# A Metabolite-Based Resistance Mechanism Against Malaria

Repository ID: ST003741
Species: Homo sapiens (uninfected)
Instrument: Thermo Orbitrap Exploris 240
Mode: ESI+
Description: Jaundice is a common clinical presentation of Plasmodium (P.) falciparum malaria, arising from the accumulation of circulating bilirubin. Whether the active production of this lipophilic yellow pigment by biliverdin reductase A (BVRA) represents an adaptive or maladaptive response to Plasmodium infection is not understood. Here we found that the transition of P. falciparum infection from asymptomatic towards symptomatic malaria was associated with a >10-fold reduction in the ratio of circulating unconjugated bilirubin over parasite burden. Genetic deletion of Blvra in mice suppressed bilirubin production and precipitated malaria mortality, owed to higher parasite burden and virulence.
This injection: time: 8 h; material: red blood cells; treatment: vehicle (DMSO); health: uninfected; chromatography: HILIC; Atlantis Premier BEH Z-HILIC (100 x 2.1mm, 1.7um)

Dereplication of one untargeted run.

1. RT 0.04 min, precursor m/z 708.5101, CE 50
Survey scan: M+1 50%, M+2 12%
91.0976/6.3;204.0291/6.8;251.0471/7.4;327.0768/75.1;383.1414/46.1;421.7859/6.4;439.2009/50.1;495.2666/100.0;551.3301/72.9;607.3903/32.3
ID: Unassigned.

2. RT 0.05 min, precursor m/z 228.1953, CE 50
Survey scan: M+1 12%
67.0544/87.6 = C5H7+ (loss of C8H19NO2);68.0234/59.1;81.0700/76.9 = C6H9+ (loss of C7H17NO2);95.0855/100.0 = C7H11+ (loss of C6H15NO2)
ID: The ion is C13H26NO2+.

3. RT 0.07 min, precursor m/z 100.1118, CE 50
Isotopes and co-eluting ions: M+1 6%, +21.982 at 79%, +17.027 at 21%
55.0543/26.9 = C4H7+ (loss of C2H7N);83.0856/29.2 = C6H11+ (loss of NH3);100.1120/100.0 = C6H14N+ (precursor)
ID: The ion is C6H14N+.

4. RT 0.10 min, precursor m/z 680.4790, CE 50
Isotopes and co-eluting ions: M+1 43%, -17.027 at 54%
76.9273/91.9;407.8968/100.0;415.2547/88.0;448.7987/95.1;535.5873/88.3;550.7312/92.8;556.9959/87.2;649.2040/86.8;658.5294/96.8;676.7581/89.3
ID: Not annotated.

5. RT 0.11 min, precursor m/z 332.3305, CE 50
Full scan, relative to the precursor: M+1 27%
58.0650/38.1 = C3H8N+;91.0541/100.0 = C7H7+;240.2685/24.1 = C16H34N+ (loss of C7H8);332.3307/79.7 = C23H42N+ (precursor)
ID: Benzyl-dimethyl-tetradecylammonium, CCCCCCCCCCCCCC[N+](C)(C)Cc1ccccc1 or a close isomer (C23H42N, [M]+). Class: Benzene and substituted derivatives.
Structure candidates for C23H42N [M]+, most likely first: Benzyl-dimethyl-tetradecylammonium, CCCCCCCCCCCCCC[N+](C)(C)Cc1ccccc1 (97%); not listed (3%)

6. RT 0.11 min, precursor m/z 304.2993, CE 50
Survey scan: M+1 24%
58.0651/41.6 = C3H8N+;91.0541/100.0 = C7H7+;212.2372/23.6 = C14H30N+ (loss of C7H8);304.2994/55.1 = C21H38N+ (precursor)
ID: Benzododecinium, CCCCCCCCCCCC[N+](C)(C)Cc1ccccc1 or a close isomer (C21H38N, [M]+). Class: Benzene and substituted derivatives.
Structure candidates for C21H38N [M]+, most likely first: Benzododecinium, CCCCCCCCCCCC[N+](C)(C)Cc1ccccc1 (97%); not listed (3%)

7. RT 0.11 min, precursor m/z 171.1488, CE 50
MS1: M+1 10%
46.0650/94.1 = C2H8N+ (loss of C7H11NO);55.0542/31.4 = C4H7+ (loss of C5H12N2O);72.0442/100.0 = C3H6NO+ (loss of C6H13N);83.0852/25.2 = C6H11+ (loss of C3H8N2O);89.0711/51.4 = C3H9N2O+ (loss of C6H10);101.1407/17.5;171.1489/60.8 = C9H19N2O+ (precursor)
ID: 3-Cyclohexyl-1,1-dimethylurea, CN(C)C(=O)NC1CCCCC1; C9H18N2O, [M+H]+. No standard was run. Class: Organic carbonic acids and derivatives.
Structure candidates for C9H18N2O [M+H]+, most likely first: 3-Cyclohexyl-1,1-dimethylurea, CN(C)C(=O)NC1CCCCC1 (92%); not listed (8%)

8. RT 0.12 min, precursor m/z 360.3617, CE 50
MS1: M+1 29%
58.0652/31.2 = C3H8N+;91.0540/100.0 = C7H7+;105.8698/24.1;200.9717/20.3;268.2993/21.3 = C18H38N+ (loss of C7H8);360.3637/43.2 = C25H46N+ (precursor)
ID: The ion is C25H46N+. Class: Benzene and substituted derivatives.

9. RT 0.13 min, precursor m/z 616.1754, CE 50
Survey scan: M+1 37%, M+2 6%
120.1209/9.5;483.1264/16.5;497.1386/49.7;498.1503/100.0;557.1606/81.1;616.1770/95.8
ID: No annotation.

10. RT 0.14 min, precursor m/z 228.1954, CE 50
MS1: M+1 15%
55.0543/40.6 = C4H7+ (loss of C9H19NO2);60.0810/37.5;67.0542/66.2 = C5H7+ (loss of C8H19NO2);81.0700/45.1 = C6H9+ (loss of C7H17NO2);95.0854/100.0 = C7H11+ (loss of C6H15NO2);193.2141/38.0;208.8872/39.0
ID: The ion is C13H26NO2+.

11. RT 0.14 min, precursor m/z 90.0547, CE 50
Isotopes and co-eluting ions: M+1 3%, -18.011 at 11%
44.0494/100.0 = C2H6N+ (loss of CH2O2);59.9869/10.3;72.0809/21.1
ID: The ion is C3H8NO2+.
Structure candidates for C3H7NO2 [M+H]+, most likely first: Alanine, CC(N)C(=O)O (14%); not listed (86%)

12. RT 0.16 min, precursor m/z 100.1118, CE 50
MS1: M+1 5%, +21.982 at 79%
55.0543/21.9 = C4H7+ (loss of C2H7N);64.0549/11.9;83.0859/44.1 = C6H11+ (loss of NH3);100.1119/100.0 = C6H14N+ (precursor)
ID: The ion is C6H14N+.

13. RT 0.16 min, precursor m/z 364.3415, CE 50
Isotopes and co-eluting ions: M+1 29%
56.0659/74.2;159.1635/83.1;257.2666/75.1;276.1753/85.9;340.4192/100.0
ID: Unknown.

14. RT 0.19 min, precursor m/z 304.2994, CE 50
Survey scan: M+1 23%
58.0650/38.4 = C3H8N+;91.0541/100.0 = C7H7+;212.2374/20.8 = C14H30N+ (loss of C7H8);304.2997/52.3 = C21H38N+ (precursor)
ID: The ion is C21H38N+. Class: Benzene and substituted derivatives.

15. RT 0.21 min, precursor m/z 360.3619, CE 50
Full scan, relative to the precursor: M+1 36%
78.0040/23.6;91.0543/100.0 = C7H7+;168.0431/23.2;231.0410/23.4;360.3639/36.4 = C25H46N+ (precursor)
ID: The ion is C25H46N+. Class: Benzene and substituted derivatives.

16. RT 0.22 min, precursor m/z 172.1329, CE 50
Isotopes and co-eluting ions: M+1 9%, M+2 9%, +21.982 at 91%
55.0543/29.5 = C4H7+ (loss of C5H11NO2);66.0651/24.5;67.0543/100.0 = C5H7+ (loss of C4H11NO2);109.1016/83.6 = C8H13+ (loss of CH5NO2);119.0863/25.7 = C9H11+ (loss of 2 H2O + NH3);120.9773/29.7
ID: The ion is C9H18NO2+.

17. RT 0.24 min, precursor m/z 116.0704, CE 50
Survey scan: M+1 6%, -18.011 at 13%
70.0651/100.0 = C4H8N+ pyrrolinium (proline/pyrrolidine immonium);72.0808/20.0 = C4H10N+ (loss of CO2);116.0706/33.4 = C5H10NO2+ (precursor)
ID: Proline, O=C(O)C1CCCN1; C5H9NO2, [M+H]+. No standard was run. Class: Carboxylic acids and derivatives.
Structure candidates for C5H9NO2 [M+H]+, most likely first: Proline, O=C(O)C1CCCN1 (96%); not listed (4%)

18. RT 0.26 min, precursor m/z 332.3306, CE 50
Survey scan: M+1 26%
58.0650/38.1 = C3H8N+;91.0541/100.0 = C7H7+;240.2683/24.5 = C16H34N+ (loss of C7H8);332.3310/80.1 = C23H42N+ (precursor)
ID: Benzyl-dimethyl-tetradecylammonium, CCCCCCCCCCCCCC[N+](C)(C)Cc1ccccc1 or a close isomer (C23H42N, [M]+). Class: Benzene and substituted derivatives.
Structure candidates for C23H42N [M]+, most likely first: Benzyl-dimethyl-tetradecylammonium, CCCCCCCCCCCCCC[N+](C)(C)Cc1ccccc1 (97%); not listed (3%)

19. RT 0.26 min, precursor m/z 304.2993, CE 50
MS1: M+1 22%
58.0651/34.0 = C3H8N+;91.0541/100.0 = C7H7+;212.2373/23.8 = C14H30N+ (loss of C7H8);304.2996/49.5 = C21H38N+ (precursor)
ID: Benzododecinium, CCCCCCCCCCCC[N+](C)(C)Cc1ccccc1 or a close isomer (C21H38N, [M]+). Class: Benzene and substituted derivatives.
Structure candidates for C21H38N [M]+, most likely first: Benzododecinium, CCCCCCCCCCCC[N+](C)(C)Cc1ccccc1 (97%); not listed (3%)

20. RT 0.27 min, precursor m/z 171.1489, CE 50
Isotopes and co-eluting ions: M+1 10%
46.0651/100.0 = C2H8N+ (loss of C7H11NO);55.0542/42.7 = C4H7+ (loss of C5H12N2O);60.0139/19.3;60.9272/15.7;72.0443/77.0 = C3H6NO+ (loss of C6H13N);89.0713/44.6 = C3H9N2O+ (loss of C6H10);119.9365/19.5;171.1502/35.4 = C9H19N2O+ (precursor)
ID: Likely formula C9H18N2O ([M+H]+, ion C9H19N2O+). Class: Organic carbonic acids and derivatives.
Structure candidates for C9H18N2O [M+H]+, most likely first: 3-Cyclohexyl-1,1-dimethylurea, CN(C)C(=O)NC1CCCCC1 (19%); not listed (81%)

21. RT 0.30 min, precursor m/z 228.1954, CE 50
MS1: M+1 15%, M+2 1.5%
60.0809/55.6 = C3H10N+ (loss of C10H16O2);67.0542/66.1 = C5H7+ (loss of C8H19NO2);81.0698/100.0 = C6H9+ (loss of C7H17NO2);82.0972/39.7;85.9712/44.6;95.0855/69.4 = C7H11+ (loss of C6H15NO2);109.1260/42.7;145.1914/47.6
ID: The ion is C13H26NO2+.

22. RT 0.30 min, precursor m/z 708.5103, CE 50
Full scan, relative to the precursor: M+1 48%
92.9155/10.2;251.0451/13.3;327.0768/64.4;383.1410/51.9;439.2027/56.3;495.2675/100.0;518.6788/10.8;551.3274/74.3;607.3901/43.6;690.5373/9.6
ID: No confident match or formula.

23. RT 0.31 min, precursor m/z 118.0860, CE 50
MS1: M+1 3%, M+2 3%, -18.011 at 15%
59.0730/21.0;72.0809/75.3 = C4H10N+ (loss of CH2O2);86.0969/11.3;89.0651/9.6;100.1124/11.5;118.0860/100.0 = C5H12NO2+ (precursor)
ID: The ion is C5H12NO2+. Class: Carboxylic acids and derivatives.

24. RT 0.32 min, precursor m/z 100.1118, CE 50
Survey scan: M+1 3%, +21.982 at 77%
55.0542/22.4 = C4H7+ (loss of C2H7N);83.0854/47.6 = C6H11+ (loss of NH3);92.0179/13.6;100.1118/100.0 = C6H14N+ (precursor)
ID: The ion is C6H14N+.

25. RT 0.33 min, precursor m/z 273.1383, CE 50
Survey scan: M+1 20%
119.1317/18.0;167.0726/51.0 = C12H9N+•;180.0809/100.0 = C13H10N+ (loss of C6H7N);181.0905/23.2;273.1381/34.7 = C19H17N2+ (precursor)
ID: The ion is C19H17N2+.
Structure candidates for C19H16N2 [M+H]+, most likely first: N,N'-diphenylbenzenecarboximidamide, c1ccc(N=C(Nc2ccccc2)c2ccccc2)cc1 (8%); N-(benzhydrylideneamino)aniline, c1ccc(NN=C(c2ccccc2)c2ccccc2)cc1 (3%); not listed (89%)

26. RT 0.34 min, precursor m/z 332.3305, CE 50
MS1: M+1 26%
58.0650/40.7 = C3H8N+;91.0541/100.0 = C7H7+;240.2682/26.8 = C16H34N+ (loss of C7H8);332.3307/75.4 = C23H42N+ (precursor)
ID: Benzyl-dimethyl-tetradecylammonium, CCCCCCCCCCCCCC[N+](C)(C)Cc1ccccc1 or a close isomer (C23H42N, [M]+). Class: Benzene and substituted derivatives.
Structure candidates for C23H42N [M]+, most likely first: Benzyl-dimethyl-tetradecylammonium, CCCCCCCCCCCCCC[N+](C)(C)Cc1ccccc1 (97%); not listed (3%)

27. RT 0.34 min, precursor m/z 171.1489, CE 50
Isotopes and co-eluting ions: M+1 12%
46.0651/100.0 = C2H8N+ (loss of C7H11NO);55.0542/48.5 = C4H7+ (loss of C5H12N2O);68.8854/29.9;72.0445/93.5 = C3H6NO+ (loss of C6H13N);83.0854/43.4 = C6H11+ (loss of C3H8N2O);89.0709/66.2 = C3H9N2O+ (loss of C6H10);158.8856/20.0;171.1512/40.0
ID: 3-Cyclohexyl-1,1-dimethylurea, CN(C)C(=O)NC1CCCCC1; C9H18N2O, [M+H]+. No standard was run. Class: Organic carbonic acids and derivatives.
Structure candidates for C9H18N2O [M+H]+, most likely first: 3-Cyclohexyl-1,1-dimethylurea, CN(C)C(=O)NC1CCCCC1 (92%); not listed (8%)

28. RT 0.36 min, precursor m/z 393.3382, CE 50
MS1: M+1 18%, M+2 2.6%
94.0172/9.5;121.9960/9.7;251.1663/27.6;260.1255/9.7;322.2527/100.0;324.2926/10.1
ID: Unassigned.

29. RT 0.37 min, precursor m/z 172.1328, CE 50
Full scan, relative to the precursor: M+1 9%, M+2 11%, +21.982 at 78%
55.0542/59.1 = C4H7+ (loss of C5H11NO2);57.0700/37.2 = C4H9+ (loss of C5H9NO2);67.0543/100.0 = C5H7+ (loss of C4H11NO2);109.1012/98.7 = C8H13+ (loss of CH5NO2)
ID: The ion is C9H18NO2+.

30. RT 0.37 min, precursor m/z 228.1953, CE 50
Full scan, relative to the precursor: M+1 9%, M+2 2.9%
55.0543/86.7 = C4H7+ (loss of C9H19NO2);67.0544/64.8 = C5H7+ (loss of C8H19NO2);95.0857/100.0 = C7H11+ (loss of C6H15NO2);109.1011/42.8 = C8H13+ (loss of C5H13NO2)
ID: The ion is C13H26NO2+.

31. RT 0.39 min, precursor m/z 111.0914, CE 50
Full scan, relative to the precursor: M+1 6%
69.0448/2.7 = C3H5N2+ (loss of C3H6);70.0650/16.0 = C4H8N+ (loss of C2H3N);111.0915/100.0 = C6H11N2+ (precursor)
ID: The ion is C6H11N2+.

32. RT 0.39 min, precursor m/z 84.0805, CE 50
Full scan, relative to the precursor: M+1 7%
42.0338/100.0 = C2H4N+ (loss of C3H6);53.0042/20.1;69.8787/18.7
ID: The ion is C5H10N+. Possibly formed in the source.

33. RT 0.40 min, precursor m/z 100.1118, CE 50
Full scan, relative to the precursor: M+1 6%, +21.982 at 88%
45.0522/14.4;55.0542/29.5 = C4H7+ (loss of C2H7N);83.0855/24.2 = C6H11+ (loss of NH3);100.1119/100.0 = C6H14N+ (precursor)
ID: The ion is C6H14N+.

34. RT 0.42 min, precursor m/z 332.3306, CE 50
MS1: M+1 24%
58.0651/40.1 = C3H8N+;91.0541/100.0 = C7H7+;240.2685/23.8 = C16H34N+ (loss of C7H8);332.3309/78.0 = C23H42N+ (precursor)
ID: Benzyl-dimethyl-tetradecylammonium, CCCCCCCCCCCCCC[N+](C)(C)Cc1ccccc1 or a close isomer (C23H42N, [M]+). Class: Benzene and substituted derivatives.
Structure candidates for C23H42N [M]+, most likely first: Benzyl-dimethyl-tetradecylammonium, CCCCCCCCCCCCCC[N+](C)(C)Cc1ccccc1 (97%); not listed (3%)

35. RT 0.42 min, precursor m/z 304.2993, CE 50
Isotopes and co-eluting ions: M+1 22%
58.0650/30.1 = C3H8N+;91.0541/100.0 = C7H7+;212.2374/22.2 = C14H30N+ (loss of C7H8);304.2995/56.4 = C21H38N+ (precursor)
ID: Benzododecinium, CCCCCCCCCCCC[N+](C)(C)Cc1ccccc1 or a close isomer (C21H38N, [M]+). Class: Benzene and substituted derivatives.
Structure candidates for C21H38N [M]+, most likely first: Benzododecinium, CCCCCCCCCCCC[N+](C)(C)Cc1ccccc1 (97%); not listed (3%)

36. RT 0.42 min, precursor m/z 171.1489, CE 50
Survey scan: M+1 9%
42.0689/16.9;46.0651/100.0 = C2H8N+ (loss of C7H11NO);48.8996/16.2;49.9881/21.5;55.0542/40.2 = C4H7+ (loss of C5H12N2O);72.0445/82.5 = C3H6NO+ (loss of C6H13N);83.0857/30.9 = C6H11+ (loss of C3H8N2O);89.0711/65.6 = C3H9N2O+ (loss of C6H10);171.1500/40.1 = C9H19N2O+ (precursor)
ID: 3-Cyclohexyl-1,1-dimethylurea, CN(C)C(=O)NC1CCCCC1; C9H18N2O, [M+H]+. No standard was run. Class: Organic carbonic acids and derivatives.
Structure candidates for C9H18N2O [M+H]+, most likely first: 3-Cyclohexyl-1,1-dimethylurea, CN(C)C(=O)NC1CCCCC1 (91%); not listed (9%)

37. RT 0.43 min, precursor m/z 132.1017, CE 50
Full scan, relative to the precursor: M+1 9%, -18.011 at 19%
44.0494/8.0 = C2H6N+ (loss of C4H8O2);69.0697/10.1 = C5H9+ (loss of CH5NO2);86.0963/100.0 = C5H12N+ (loss of CH2O2);88.0757/6.5 = C4H10NO+ (loss of C2H4O);121.0855/6.5
ID: Likely formula C6H13NO2 ([M+H]+, ion C6H14NO2+). Class: Carboxylic acids and derivatives.
Structure candidates for C6H13NO2 [M+H]+, most likely first: Isoleucine, CCC(C)C(N)C(=O)O (30%); Leucine, CC(C)CC(N)C(=O)O (4%); not listed (66%)

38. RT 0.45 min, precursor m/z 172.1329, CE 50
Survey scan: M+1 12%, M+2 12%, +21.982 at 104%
46.0649/19.9 = C2H8N+ (loss of C7H10O2);67.0542/100.0 = C5H7+ (loss of C4H11NO2);77.0291/18.4;81.1115/19.4;109.1015/75.3 = C8H13+ (loss of CH5NO2)
ID: Likely formula C9H17NO2 ([M+H]+, ion C9H18NO2+).
Structure candidates for C9H17NO2 [M+H]+, most likely first: 1-Amino-4-ethylcyclohexanecarboxylic acid, CCC1CCC(N)(C(=O)O)CC1 (29%); not listed (71%)
